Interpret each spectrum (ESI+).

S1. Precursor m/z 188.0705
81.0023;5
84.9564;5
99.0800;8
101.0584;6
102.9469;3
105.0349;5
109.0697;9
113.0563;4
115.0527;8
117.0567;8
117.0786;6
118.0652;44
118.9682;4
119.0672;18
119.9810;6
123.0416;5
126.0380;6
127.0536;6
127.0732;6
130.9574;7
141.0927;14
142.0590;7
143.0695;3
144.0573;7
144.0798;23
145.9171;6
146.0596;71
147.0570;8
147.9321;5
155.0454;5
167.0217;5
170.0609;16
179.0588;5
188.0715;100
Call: Ion formula C11H10NO2+; adduct and structure open. (p = 0.99). Eluted at 152 s.
Peak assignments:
  188.0715 = C11H10NO2+ (precursor)
  170.0609 = C11H8NO+
  146.0596 = C9H8NO+
  144.0798 = C10H10N+
  127.0536 = C10H7+
  118.0652 = C8H8N+
  117.0567 = C8H7N+•

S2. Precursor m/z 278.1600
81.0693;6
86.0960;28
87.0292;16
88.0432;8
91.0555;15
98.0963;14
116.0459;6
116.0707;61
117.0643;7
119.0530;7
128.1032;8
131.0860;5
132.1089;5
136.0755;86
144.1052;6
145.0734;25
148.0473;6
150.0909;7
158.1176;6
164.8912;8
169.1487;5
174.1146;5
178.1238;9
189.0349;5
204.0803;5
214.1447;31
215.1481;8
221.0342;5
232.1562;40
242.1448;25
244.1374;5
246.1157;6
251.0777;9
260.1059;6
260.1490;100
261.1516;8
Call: C12H24NO6+; most likely C12H23NO6 as [M+H]+. No structure assigned. (p = 0.90). Eluted at 152 s.
Peak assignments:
  260.1490 = C12H22NO5+
  214.1447 = C11H20NO3+
  158.1176 = C8H16NO2+
  150.0909 = C9H12NO+
  136.0755 = C8H10NO+
  131.0860 = C10H11+
  116.0707 = C5H10NO2+
  98.0963 = C6H12N+
  86.0960 = C5H12N+
  81.0693 = C6H9+

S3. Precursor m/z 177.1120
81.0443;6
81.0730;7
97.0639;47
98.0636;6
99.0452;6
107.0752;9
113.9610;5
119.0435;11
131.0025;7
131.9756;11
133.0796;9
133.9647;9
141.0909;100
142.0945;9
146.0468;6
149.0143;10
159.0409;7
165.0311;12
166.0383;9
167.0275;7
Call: C8H17O4+; most likely C8H16O4 as [M+H]+. No structure assigned. (p = 0.93). Eluted at 153 s.
Peak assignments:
  141.0909 = C8H13O2+
  97.0639 = C6H9O+
Structure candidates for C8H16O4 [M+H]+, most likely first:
  2,3,5,6-tetramethyl-1,4-dioxane-2,5-diol, CC1OC(C)(O)C(C)OC1(C)O (0.06)
  3-hydroxy-3-(2-hydroxyethyl)-4-methylpentanoic acid, CC(C)C(O)(CCO)CC(=O)O (0.04)
  not listed (0.90)

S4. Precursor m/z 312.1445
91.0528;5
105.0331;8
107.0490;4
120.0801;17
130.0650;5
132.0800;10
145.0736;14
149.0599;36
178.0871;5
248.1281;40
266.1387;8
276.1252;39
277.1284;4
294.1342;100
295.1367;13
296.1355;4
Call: C15H22NO6+; most likely C15H21NO6 as [M+H]+. No structure assigned. (p = 0.98). Eluted at 155 s.
Peak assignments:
  294.1342 = C15H20NO5+
  266.1387 = C14H20NO4+
  248.1281 = C14H18NO3+
  178.0871 = C10H12NO2+
  149.0599 = C9H9O2+
  132.0800 = C9H10N+
  130.0650 = C9H8N+
  120.0801 = C8H10N+
  107.0490 = C7H7O+
  105.0331 = C7H5O+
Structure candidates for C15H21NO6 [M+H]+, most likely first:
  CC1OC(O)(CNC(Cc2ccccc2)C(=O)O)C(O)C1O (in silico) (0.13)
  not listed (0.87)

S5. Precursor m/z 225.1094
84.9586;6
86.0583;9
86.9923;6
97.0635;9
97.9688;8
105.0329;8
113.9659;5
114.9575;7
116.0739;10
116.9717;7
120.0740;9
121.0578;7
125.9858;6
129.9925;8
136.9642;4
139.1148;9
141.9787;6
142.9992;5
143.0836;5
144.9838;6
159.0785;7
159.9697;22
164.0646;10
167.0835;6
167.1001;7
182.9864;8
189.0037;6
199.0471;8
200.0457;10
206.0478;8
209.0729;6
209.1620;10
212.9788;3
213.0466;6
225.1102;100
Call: Unassigned. Eluted at 155 s.

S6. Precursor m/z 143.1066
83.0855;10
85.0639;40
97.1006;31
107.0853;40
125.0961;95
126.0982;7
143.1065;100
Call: Ion formula C8H15O2+; adduct and structure open. (p = 1.00). Eluted at 157 s.
Peak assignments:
  143.1065 = C8H15O2+ (precursor)
  125.0961 = C8H13O+
  107.0853 = C8H11+
  97.1006 = C7H13+
  85.0639 = C5H9O+
  83.0855 = C6H11+

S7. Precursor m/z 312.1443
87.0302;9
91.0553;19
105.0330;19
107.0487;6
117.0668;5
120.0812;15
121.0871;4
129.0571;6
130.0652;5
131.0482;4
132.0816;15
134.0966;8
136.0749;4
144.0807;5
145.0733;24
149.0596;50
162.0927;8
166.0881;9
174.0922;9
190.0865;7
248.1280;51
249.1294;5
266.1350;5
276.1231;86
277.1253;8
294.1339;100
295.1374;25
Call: C15H22NO6+; most likely C15H21NO6 as [M+H]+. No structure assigned. (p = 0.97). Eluted at 157 s.
Peak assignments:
  294.1339 = C15H20NO5+
  276.1231 = C15H18NO4+
  248.1280 = C14H18NO3+
  190.0865 = C11H12NO2+
  174.0922 = C11H12NO+
  149.0596 = C9H9O2+
  144.0807 = C10H10N+
  136.0749 = C8H10NO+
  134.0966 = C9H12N+
  132.0816 = C9H10N+
  131.0482 = C9H7O+
  130.0652 = C9H8N+
  120.0812 = C8H10N+
  107.0487 = C7H7O+
  105.0330 = C7H5O+
Structure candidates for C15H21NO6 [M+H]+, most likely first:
  CC1OC(O)(CNC(Cc2ccccc2)C(=O)O)C(O)C1O (in silico) (0.13)
  not listed (0.87)

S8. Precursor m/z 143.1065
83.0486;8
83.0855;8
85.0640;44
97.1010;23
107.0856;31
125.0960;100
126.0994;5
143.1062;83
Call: Ion formula C8H15O2+; adduct and structure open. Likely class: Lactones. (p = 1.00). Eluted at 158 s.
Peak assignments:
  143.1062 = C8H15O2+ (precursor)
  125.0960 = C8H13O+
  107.0856 = C8H11+
  97.1010 = C7H13+
  85.0640 = C5H9O+
  83.0855 = C6H11+
  83.0486 = C5H7O+

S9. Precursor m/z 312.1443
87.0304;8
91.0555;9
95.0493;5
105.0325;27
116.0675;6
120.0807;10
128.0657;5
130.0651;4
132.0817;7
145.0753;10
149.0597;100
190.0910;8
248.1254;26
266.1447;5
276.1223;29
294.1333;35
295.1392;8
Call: C15H22NO6+; most likely C15H21NO6 as [M+H]+. No structure assigned. (p = 0.86). Eluted at 158 s.
Peak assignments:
  294.1333 = C15H20NO5+
  276.1223 = C15H18NO4+
  149.0597 = C9H9O2+
  130.0651 = C9H8N+
  120.0807 = C8H10N+
  105.0325 = C7H5O+
  95.0493 = C6H7O+

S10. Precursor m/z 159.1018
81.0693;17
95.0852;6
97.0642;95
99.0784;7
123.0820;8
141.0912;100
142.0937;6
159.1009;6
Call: C8H15O3+; most likely C8H14O3 as [M+H]+. No structure assigned. (p = 0.97). Eluted at 159 s.
Peak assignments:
  159.1009 = C8H15O3+ (precursor)
  141.0912 = C8H13O2+
  97.0642 = C6H9O+
  95.0852 = C7H11+
  81.0693 = C6H9+
Structure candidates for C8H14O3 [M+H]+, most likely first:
  7-keto-n-caprylic acid, CC(=O)CCCCCC(=O)O (0.10)
  not listed (0.90)

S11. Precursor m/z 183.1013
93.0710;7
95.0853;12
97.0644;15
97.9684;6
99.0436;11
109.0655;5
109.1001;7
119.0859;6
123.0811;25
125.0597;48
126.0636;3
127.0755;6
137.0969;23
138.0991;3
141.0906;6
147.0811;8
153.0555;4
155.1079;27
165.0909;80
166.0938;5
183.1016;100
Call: C10H15O3+; most likely C10H14O3 as [M+H]+. No structure assigned. (p = 0.94). Eluted at 163 s.
Peak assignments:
  183.1016 = C10H15O3+ (precursor)
  165.0909 = C10H13O2+
  147.0811 = C10H11O+
  141.0906 = C8H13O2+
  137.0969 = C9H13O+
  127.0755 = C7H11O2+
  125.0597 = C7H9O2+
  123.0811 = C8H11O+
  119.0859 = C9H11+
  109.1001 = C8H13+
  109.0655 = C7H9O+
  99.0436 = C5H7O2+
  97.0644 = C6H9O+
  95.0853 = C7H11+

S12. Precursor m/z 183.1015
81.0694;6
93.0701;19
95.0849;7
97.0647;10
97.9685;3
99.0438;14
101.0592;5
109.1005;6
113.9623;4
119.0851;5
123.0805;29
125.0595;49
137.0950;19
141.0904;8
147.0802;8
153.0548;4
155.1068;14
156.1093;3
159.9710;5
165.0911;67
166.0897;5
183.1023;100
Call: Ion formula C10H15O3+; adduct and structure open. (p = 1.00). Eluted at 164 s.
Peak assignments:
  183.1023 = C10H15O3+ (precursor)
  165.0911 = C10H13O2+
  155.1068 = C9H15O2+
  153.0548 = C8H9O3+
  147.0802 = C10H11O+
  141.0904 = C8H13O2+
  137.0950 = C9H13O+
  125.0595 = C7H9O2+
  123.0805 = C8H11O+
  119.0851 = C9H11+
  109.1005 = C8H13+
  101.0592 = C5H9O2+
  99.0438 = C5H7O2+
  97.0647 = C6H9O+
  95.0849 = C7H11+
  93.0701 = C7H9+
  81.0694 = C6H9+

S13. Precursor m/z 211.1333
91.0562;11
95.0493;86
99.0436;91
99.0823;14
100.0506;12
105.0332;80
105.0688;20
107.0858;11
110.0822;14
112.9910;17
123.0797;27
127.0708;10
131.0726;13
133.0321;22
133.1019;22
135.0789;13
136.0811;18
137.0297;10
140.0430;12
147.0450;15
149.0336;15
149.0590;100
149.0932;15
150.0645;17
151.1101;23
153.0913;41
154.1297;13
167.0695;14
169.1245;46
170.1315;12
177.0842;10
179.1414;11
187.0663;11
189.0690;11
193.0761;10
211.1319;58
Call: Ion formula C12H19O3+; adduct and structure open. (p = 0.98). Eluted at 168 s.
Peak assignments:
  211.1319 = C12H19O3+ (precursor)
  167.0695 = C9H11O3+
  153.0913 = C9H13O2+
  149.0590 = C9H9O2+
  133.1019 = C10H13+
  123.0797 = C8H11O+
  107.0858 = C8H11+
  105.0688 = C8H9+
  105.0332 = C7H5O+
  99.0436 = C5H7O2+
  95.0493 = C6H7O+

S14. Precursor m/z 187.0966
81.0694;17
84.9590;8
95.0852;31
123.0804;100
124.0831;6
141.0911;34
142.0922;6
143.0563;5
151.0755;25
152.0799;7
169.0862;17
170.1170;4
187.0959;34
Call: C9H15O4+; most likely C9H14O4 as [M+H]+. No structure assigned. (p = 0.91). Eluted at 170 s.
Peak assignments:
  187.0959 = C9H15O4+ (precursor)
  169.0862 = C9H13O3+
  151.0755 = C9H11O2+
  141.0911 = C8H13O2+
  123.0804 = C8H11O+
  95.0852 = C7H11+
  81.0694 = C6H9+

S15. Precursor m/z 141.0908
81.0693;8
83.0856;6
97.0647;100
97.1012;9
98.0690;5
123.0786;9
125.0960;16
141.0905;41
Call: Ion formula C8H13O2+; adduct and structure open. (p = 0.99). Eluted at 174 s.
Peak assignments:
  141.0905 = C8H13O2+ (precursor)
  97.1012 = C7H13+
  97.0647 = C6H9O+
  83.0856 = C6H11+
  81.0693 = C6H9+

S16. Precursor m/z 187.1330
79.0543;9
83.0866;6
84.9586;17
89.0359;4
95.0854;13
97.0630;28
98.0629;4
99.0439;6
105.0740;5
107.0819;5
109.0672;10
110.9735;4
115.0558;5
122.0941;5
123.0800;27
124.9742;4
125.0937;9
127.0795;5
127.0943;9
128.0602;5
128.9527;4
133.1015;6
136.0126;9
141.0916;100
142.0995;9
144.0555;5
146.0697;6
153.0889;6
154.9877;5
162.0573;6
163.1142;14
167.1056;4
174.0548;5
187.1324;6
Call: C10H19O3+; most likely C10H18O3 as [M+H]+. No structure assigned. (p = 0.92). Eluted at 174 s.
Peak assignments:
  187.1324 = C10H19O3+ (precursor)
  141.0916 = C8H13O2+
  133.1015 = C10H13+
  123.0800 = C8H11O+
  99.0439 = C5H7O2+
  95.0854 = C7H11+
  79.0543 = C6H7+

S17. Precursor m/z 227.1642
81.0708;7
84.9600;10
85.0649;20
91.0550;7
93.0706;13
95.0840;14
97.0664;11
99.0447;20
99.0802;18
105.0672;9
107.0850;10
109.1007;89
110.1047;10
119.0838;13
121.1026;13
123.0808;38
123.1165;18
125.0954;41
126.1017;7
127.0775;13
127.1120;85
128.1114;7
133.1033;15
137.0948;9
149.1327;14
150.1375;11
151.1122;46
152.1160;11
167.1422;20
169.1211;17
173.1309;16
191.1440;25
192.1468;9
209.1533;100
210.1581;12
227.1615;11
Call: Ion formula C13H23O3+; adduct and structure open. (p = 1.00). Eluted at 178 s.
Peak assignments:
  227.1615 = C13H23O3+ (precursor)
  209.1533 = C13H21O2+
  191.1440 = C13H19O+
  169.1211 = C10H17O2+
  167.1422 = C11H19O+
  151.1122 = C10H15O+
  149.1327 = C11H17+
  127.1120 = C8H15O+
  125.0954 = C8H13O+
  123.1165 = C9H15+
  123.0808 = C8H11O+
  109.1007 = C8H13+
  107.0850 = C8H11+
  99.0802 = C6H11O+
  99.0447 = C5H7O2+
  93.0706 = C7H9+
  91.0550 = C7H7+
  85.0649 = C5H9O+
  81.0708 = C6H9+

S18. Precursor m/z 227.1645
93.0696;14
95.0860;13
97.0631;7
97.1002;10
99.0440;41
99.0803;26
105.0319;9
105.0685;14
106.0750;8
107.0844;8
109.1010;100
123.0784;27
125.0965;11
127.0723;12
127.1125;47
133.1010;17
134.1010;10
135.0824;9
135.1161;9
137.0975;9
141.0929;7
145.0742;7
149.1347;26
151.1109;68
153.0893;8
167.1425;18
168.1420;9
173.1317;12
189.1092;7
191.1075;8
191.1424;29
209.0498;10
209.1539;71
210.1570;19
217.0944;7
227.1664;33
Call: Ion formula C13H23O3+; adduct and structure open. (p = 1.00). Eluted at 180 s.
Peak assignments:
  227.1664 = C13H23O3+ (precursor)
  209.1539 = C13H21O2+
  191.1424 = C13H19O+
  173.1317 = C13H17+
  167.1425 = C11H19O+
  151.1109 = C10H15O+
  135.1161 = C10H15+
  133.1010 = C10H13+
  127.1125 = C8H15O+
  125.0965 = C8H13O+
  109.1010 = C8H13+
  107.0844 = C8H11+
  99.0803 = C6H11O+
  99.0440 = C5H7O2+
  97.1002 = C7H13+
  95.0860 = C7H11+
  93.0696 = C7H9+

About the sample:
Organism: Homo sapiens
Instrument: maXis
Study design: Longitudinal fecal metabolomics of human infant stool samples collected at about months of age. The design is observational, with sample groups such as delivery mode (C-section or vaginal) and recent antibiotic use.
Extract: 90% EtOH
Material: stool
Clinical group: vaginal birth
Treatment: antibiotic use within <1 week
Title: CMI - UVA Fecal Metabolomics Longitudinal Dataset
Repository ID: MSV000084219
